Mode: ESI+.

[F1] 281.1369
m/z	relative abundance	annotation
107.0849	0.16	C8H11+ (loss of C7H10O5)
109.0643	0.13	C7H9O+ (loss of C8H12O4)
111.0434	0.19	C6H7O2+ (loss of C9H14O3)
119.0849	0.14	C9H11+ (loss of C6H10O5)
123.0797	0.14	C8H11O+ (loss of C7H10O4)
147.0799	0.14	C10H11O+ (loss of C5H10O4)
151.0744	0.17	C9H11O2+ (loss of C6H10O3)
157.1001	0.14	C12H13+ (loss of C3H8O5)
161.0951	0.21	C11H13O+ (loss of C4H8O4)
175.1106	0.33	C12H15O+ (loss of C3H6O4)
177.0903	0.19	C11H13O2+ (loss of C4H8O3)
179.0693	0.29	C10H11O3+ (loss of C5H10O2)
179.1056	0.15	C11H15O2+ (loss of C4H6O3)
185.0952	0.16	C13H13O+ (loss of C2H8O4)
189.0910	0.18	C12H13O2+ (loss of C3H8O3)
190.1142	0.18
193.1208	0.22	C12H17O2+ (loss of C3H4O3)
197.0797	0.21	C10H13O4+ (loss of C5H8O)
203.1055	0.34	C13H15O2+ (loss of C2H6O3)
217.1212	0.31	C14H17O2+ (loss of CH2O2 + H2O)
221.0797	0.15	C12H13O4+ (loss of C3H8O)
221.1151	0.34	C13H17O3+ (loss of C2H4O2)
235.1312	0.68	C14H19O3+ (loss of CH2O2)
245.1157	0.35	C15H17O3+ (loss of 2 H2O)
246.1404	0.27
249.1098	0.15	C14H17O4+ (loss of CH4O)
263.1259	0.68	C15H19O4+ (loss of H2O)
281.1363	1.00	C15H21O5+ (precursor)
The ion is C15H21O5+. Estimated probability 1.00. Eluted at 5.2 min.

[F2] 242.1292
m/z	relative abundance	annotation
57.0693	0.03
168.0565	1.00	C9H11ClN+ (loss of C4H10O)
186.0670	0.25	C9H13ClNO+ (piece *NC(C)C(O)c1cccc(Cl)c1)
206.1250	0.02
225.1110	0.04
242.1302	0.19	C13H21ClNO+ (precursor)
C13H20ClNO, seen as [M+H]+; assigned to threo-Dihydrobupropion, CC(NC(C)(C)C)C(O)c1cccc(Cl)c1. Estimated probability 0.92. Eluted at 5.2 min.
Structure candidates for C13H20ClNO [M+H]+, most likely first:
threo-Dihydrobupropion, CC(NC(C)(C)C)C(O)c1cccc(Cl)c1: 0.92
something else: 0.08

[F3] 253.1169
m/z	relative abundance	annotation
105.0692	0.01
119.0845	0.01
123.0797	0.01
133.0753	0.01	C8H9N2+ (loss of C4H8O4)
133.1005	0.01
145.0752	0.01
147.0544	0.02	C8H7N2O+ (loss of C4H10O3)
147.0793	0.01
147.1158	0.01
151.0741	0.01
161.0700	0.21	C9H9N2O+ (loss of C3H8O3)
161.0951	0.01
165.0899	0.01
175.0744	0.01
175.1102	0.01
179.0690	0.01
179.1054	0.01
189.0649	0.05	C10H9N2O2+ (loss of C2H8O2)
189.1263	0.01
193.0973	0.08
193.1210	0.01
194.1039	0.07	C10H14N2O2+•
207.0996	0.01
207.1363	0.01
217.1210	0.01
221.0912	0.16	C11H13N2O3+ (loss of CH4O)
235.1310	0.02
253.1172	1.00	C12H17N2O4+ (precursor)
Likely formula C12H16N2O4 ([M+H]+, ion C12H17N2O4+). Estimated probability 0.99. Eluted at 5.2 min.
Structure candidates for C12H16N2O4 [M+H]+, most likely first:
methyl 3-[5-(3-methoxy-3-oxopropyl)pyrazin-2-yl]propanoate, COC(=O)CCc1cnc(CCC(=O)OC)cn1: 0.11
something else: 0.89

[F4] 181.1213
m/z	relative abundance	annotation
55.0179	0.06	C3H3O+ (loss of C8H14O)
71.0487	0.03
79.0538	0.07	C6H7+ (loss of C5H10O2)
81.0694	0.05	C6H9+ (loss of C5H8O2)
83.0486	0.03
93.0694	0.22	C7H9+ (loss of C4H8O2)
95.0850	0.09	C7H11+ (loss of C4H6O2)
105.0693	0.06	C8H9+ (loss of C3H8O2)
107.0849	0.20	C8H11+ (loss of C3H6O2)
109.0642	0.07	C7H9O+ (loss of C4H8O)
111.0798	0.05	C7H11O+ (loss of C4H6O)
119.0848	0.10	C9H11+ (loss of C2H6O2)
121.0641	0.08	C8H9O+ (loss of C3H8O)
121.1005	1.00	C9H13+ (loss of C2H4O2)
122.1038	0.03
123.0797	0.64	C8H11O+ (loss of C3H6O)
125.0592	0.03
125.0954	0.12	C8H13O+ (loss of C3H4O)
135.0798	0.08	C9H11O+ (loss of C2H6O)
135.1160	0.20	C10H15+ (loss of CH2O2)
139.0746	0.06	C8H11O2+ (loss of C3H6)
139.1110	0.07	C9H15O+ (loss of C2H2O)
145.1004	0.07	C11H13+ (loss of 2 H2O)
153.0901	0.10	C9H13O2+ (loss of C2H4)
153.1264	0.03
163.0745	0.04
163.1107	0.42	C11H15O+ (loss of H2O)
181.1210	0.40	C11H17O2+ (precursor)
The ion is C11H17O2+. Possibly formed in the source. Estimated probability 1.00. Eluted at 5.2 min.

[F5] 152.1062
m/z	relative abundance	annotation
55.0179	0.04	C3H3O+ (loss of C6H11N)
55.0543	0.14	C4H7+ (loss of C5H7NO)
56.0495	0.03
58.0651	0.13	C3H8N+ (loss of C6H6O)
67.0540	0.24	C5H7+ (loss of C4H7NO)
79.0538	1.00	C6H7+ (loss of C3H7NO)
81.0695	0.29	C6H9+ (loss of C3H5NO)
82.0647	0.28	C5H8N+ (loss of C4H6O)
83.0725	0.06
83.0850	0.13	C6H11+ (loss of C3H3NO)
91.0537	0.07	C7H7+ (loss of C2H7NO)
93.0694	0.15	C7H9+ (loss of C2H5NO)
95.0486	0.13	C6H7O+ (loss of C3H7N)
95.0850	0.03
96.0802	0.07	C6H10N+ (loss of C3H4O)
97.1007	0.07	C7H13+ (loss of C2HNO)
105.0693	0.06	C8H9+ (loss of CH5NO)
106.0727	0.03
107.0849	0.67	C8H11+ (loss of CH3NO)
109.0642	0.05	C7H9O+ (loss of C2H5N)
109.0881	0.03
111.0798	0.07	C7H11O+ (loss of C2H3N)
124.0832	0.14
124.1114	0.63	C8H14N+ (loss of CO)
125.0954	0.33	C8H13O+ (loss of HCN)
129.0196	0.02
135.0797	0.19	C9H11O+ (loss of NH3)
152.1060	0.15	C9H14NO+ (precursor)
The ion is C9H14NO+. Possibly formed in the source. Estimated probability 0.99. Eluted at 5.2 min.

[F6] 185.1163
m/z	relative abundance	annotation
55.0179	0.07	C3H3O+ (loss of C7H14O2)
55.0542	0.56	C4H7+ (loss of C6H10O3)
57.0336	0.03	C3H5O+ (loss of C7H12O2)
67.0540	0.14	C5H7+ (loss of C5H10O3)
69.0331	0.07	C4H5O+ (loss of C6H12O2)
69.0695	0.12	C5H9+ (loss of C5H8O3)
71.0488	0.43	C4H7O+ (loss of C6H10O2)
79.0538	0.32	C6H7+ (loss of C4H10O3)
81.0694	0.16	C6H9+ (loss of C4H8O3)
83.0487	0.06	C5H7O+ (loss of C5H10O2)
83.0850	0.46	C6H11+ (loss of C4H6O3)
91.0536	0.03	C7H7+ (loss of C3H10O3)
93.0693	0.15	C7H9+ (loss of C3H8O3)
97.0642	0.09	C6H9O+ (loss of C4H8O2)
97.1006	1.00	C7H13+ (loss of C3H4O3)
107.0849	0.36	C8H11+ (loss of C2H6O3)
109.1006	0.02	C8H13+ (loss of C2H4O3)
111.0434	0.11
111.0797	0.04	C7H11O+ (loss of C3H6O2)
121.1005	0.16	C9H13+ (loss of CH2O2 + H2O)
125.0590	0.07
125.0954	0.56	C8H13O+ (loss of C2H4O2)
135.0797	0.08	C9H11O+ (loss of CH6O2)
139.1110	0.14	C9H15O+ (loss of CH2O2)
149.0953	0.05	C10H13O+ (loss of 2 H2O)
153.0901	0.09
167.1057	0.24
185.1161	0.04	C10H17O3+ (precursor)
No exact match. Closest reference: Azelaic acid, O=C(O)CCCCCCCC(=O)O ([M+H-H2O]+ 171.1016), shifted by +14.0157 (+CH2). That gives C10H17O3+. The link is tentative. Eluted at 5.2 min.

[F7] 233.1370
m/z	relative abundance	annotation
59.0498	0.04
95.0849	0.04
105.0693	0.08	C8H9+ (loss of C3H12O5)
111.0434	0.03
123.0797	0.35	C8H11O+ (loss of C3H10O4)
133.0640	0.05	C9H9O+ (loss of C2H12O4)
143.0693	0.02
145.1002	0.03
151.0745	1.00	C9H11O2+ (loss of C2H10O3)
159.1160	0.02
170.1166	0.03
173.0950	0.03
183.1006	0.20	C10H15O3+ (loss of CH6O2)
187.1105	0.03
215.1034	0.02
215.1242	0.04
Likely formula C11H20O5 ([M+H]+, ion C11H21O5+). Estimated probability 0.96. Eluted at 5.2 min.

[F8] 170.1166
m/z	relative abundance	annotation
55.0178	0.06	C3H3O+ (loss of C6H13NO)
55.0542	0.30	C4H7+ (loss of C5H9NO2)
57.0699	0.11	C4H9+ (loss of C5H7NO2)
58.0651	0.03
67.0540	0.25	C5H7+ (loss of C4H9NO2)
69.0331	0.09	C4H5O+ (loss of C5H11NO)
69.0696	0.06	C5H9+ (loss of C4H7NO2)
72.0440	0.05	C3H6NO+ (loss of C6H10O)
79.0538	0.28	C6H7+ (loss of C3H9NO2)
81.0695	0.13	C6H9+ (loss of C3H7NO2)
83.0850	0.67	C6H11+ (loss of C3H5NO2)
86.0595	0.12	C4H8NO+ (loss of C5H8O)
91.0536	0.04
93.0693	0.17	C7H9+ (loss of C2H7NO2)
97.1006	1.00	C7H13+ (loss of C2H3NO2)
100.0750	0.06	C5H10NO+ (loss of C4H6O)
100.1115	0.11	C6H14N+ (loss of C3H2O2)
107.0849	0.85	C8H11+ (loss of CH5NO2)
109.1006	0.13	C8H13+ (loss of CH3NO2)
111.0797	0.05	C7H11O+ (loss of C2H5NO)
117.0691	0.04	C9H9+ (loss of 2 H2O + NH3)
124.1114	0.43	C8H14N+ (loss of CH2O2)
125.0954	0.96	C8H13O+ (loss of CH3NO)
135.0797	0.39	C9H11O+ (loss of H2O + NH3)
142.1219	0.35	C8H16NO+ (loss of CO)
152.1060	0.25	C9H14NO+ (loss of H2O)
153.0901	0.21	C9H13O2+ (loss of NH3)
170.1165	0.49	C9H16NO2+ (precursor)
The ion is C9H16NO2+. Possibly formed in the source. Estimated probability 1.00. Eluted at 5.3 min.

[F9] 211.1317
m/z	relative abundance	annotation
67.0540	0.05	C5H7+ (loss of C7H12O3)
71.0488	0.08	C4H7O+ (loss of C8H12O2)
81.0694	0.09	C6H9+ (loss of C6H10O3)
83.0486	0.06	C5H7O+ (loss of C7H12O2)
83.0850	0.07	C6H11+ (loss of C6H8O3)
91.0537	0.11	C7H7+ (loss of C5H12O3)
93.0694	0.08	C7H9+ (loss of C5H10O3)
95.0486	1.00	C6H7O+ (loss of C6H12O2)
97.0642	0.14	C6H9O+ (loss of C6H10O2)
105.0693	0.11	C8H9+ (loss of C4H10O3)
107.0849	0.09	C8H11+ (loss of C4H8O3)
109.0642	0.12	C7H9O+ (loss of C5H10O2)
111.0435	0.07	C6H7O2+ (loss of C6H12O)
119.0849	0.06	C9H11+ (loss of C3H8O3)
123.0797	0.05	C8H11O+ (loss of C4H8O2)
133.1005	0.23	C10H13+ (loss of C2H6O3)
135.0797	0.14	C9H11O+ (loss of C3H8O2)
147.1161	0.11	C11H15+ (loss of CH2O2 + H2O)
149.0954	0.06	C10H13O+ (loss of C2H6O2)
151.0746	0.09	C9H11O2+ (loss of C3H8O)
151.1109	0.19	C10H15O+ (loss of C2H4O2)
157.1002	0.04	C12H13+ (loss of 3 H2O)
165.0902	0.05	C10H13O2+ (loss of C2H6O)
165.1264	0.08	C11H17O+ (loss of CH2O2)
175.1108	0.09	C12H15O+ (loss of 2 H2O)
179.0693	0.05
193.1213	0.26	C12H17O2+ (loss of H2O)
211.1311	0.38	C12H19O3+ (precursor)
The ion is C12H19O3+. Estimated probability 1.00. Eluted at 5.3 min.

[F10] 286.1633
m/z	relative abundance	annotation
69.0332	0.07	C4H5O+
85.0280	0.05	C4H5O2+
95.0850	0.08	C7H11+ (loss of C7H13NO5)
97.0279	0.07	C5H5O2+ (loss of C9H19NO3)
99.0435	0.03
104.0700	1.00	C4H10NO2+ (loss of C10H14O3)
109.1006	0.11	C8H13+ (loss of C6H11NO5)
115.0382	0.09	C5H7O3+ (loss of C9H17NO2)
121.1007	0.03
137.0954	0.41	C9H13O+ (loss of C5H11NO4)
139.0746	0.15	C8H11O2+ (loss of C6H13NO3)
155.1057	0.06	C9H15O2+ (loss of C5H9NO3)
165.0901	0.93	C10H13O2+ (loss of C4H11NO3)
183.1005	0.05	C10H15O3+ (loss of C4H9NO2)
201.1110	0.03
205.1208	0.05	C13H17O2+ (loss of CH7NO3)
209.1167	0.03
223.1307	0.04	C13H19O3+ (loss of CH5NO2)
226.1425	0.07	C12H20NO3+ (loss of C2H4O2)
233.1159	0.04
240.1585	0.09	C13H22NO3+ (loss of CH2O2)
251.1265	0.12	C14H19O4+ (loss of H2O + NH3)
254.1372	0.15	C13H20NO4+ (loss of CH4O)
258.1002	0.13
268.1528	0.17	C14H22NO4+ (loss of H2O)
269.1367	0.09	C14H21O5+ (loss of NH3)
276.1099	0.05
286.1627	0.16	C14H24NO5+ (precursor)
The ion is C14H24NO5+. Estimated probability 0.99. Eluted at 5.3 min.

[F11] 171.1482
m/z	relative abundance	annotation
55.0544	0.03	C4H7+ (loss of C5H12N2O)
57.0335	0.02
72.0440	0.42	C3H6NO+ (loss of C6H13N)
83.0851	0.10	C6H11+ (loss of C3H8N2O)
89.0704	0.72	C3H9N2O+ (loss of C6H10)
93.0694	0.02
111.0434	0.02
171.1483	1.00	C9H19N2O+ (precursor)
Likely formula C9H18N2O ([M+H]+, ion C9H19N2O+). Estimated probability 0.90. Eluted at 5.3 min.
Structure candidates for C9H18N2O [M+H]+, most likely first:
3-Cyclohexyl-1,1-dimethylurea, CN(C)C(=O)NC1CCCCC1: 0.28
something else: 0.72

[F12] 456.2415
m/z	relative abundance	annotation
72.0646	0.02
97.1007	0.08	C7H13+
107.0849	0.04
125.0954	0.23	C8H13O+
135.0796	0.05	C9H11O+
153.0902	0.07	C9H13O2+
157.1216	0.03
171.1006	0.08	C9H15O3+
185.1161	0.03
189.1111	0.09	C9H17O4+
203.1267	0.35	C10H19O4+
227.1264	0.19	C12H19O4+
245.1372	0.08	C12H21O5+
259.1527	1.00	C13H23O5+ (loss of C6H15NO6)
277.1631	0.05	C13H25O6+ (loss of C6H13NO5)
Likely formula C19H34O11 ([M+NH4]+, ion C19H38NO11+). Estimated probability 1.00. Eluted at 5.3 min.

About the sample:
Listed for the study as a whole: environmental samples, Synechococcus
Instrument: Q Exactive Plus
Study design: Interlaboratory comparison of LC-MS analysis of marine dissolved organic matter and algal extracts. Samples include an algal extract (A), a marine sample (M), and mixtures of the algal extract spiked into M at different amounts, run in triplicate.
Preparation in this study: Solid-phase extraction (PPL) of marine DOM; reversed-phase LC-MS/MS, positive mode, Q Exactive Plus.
Run details: method: positive mode MS2, Q Exactive Plus; material: marine dissolved organic matter mixed with algal extract
Data set: DOM Inter-Laboratory-LCMS-2021-Lab030
Tags: DOM, Interlab study
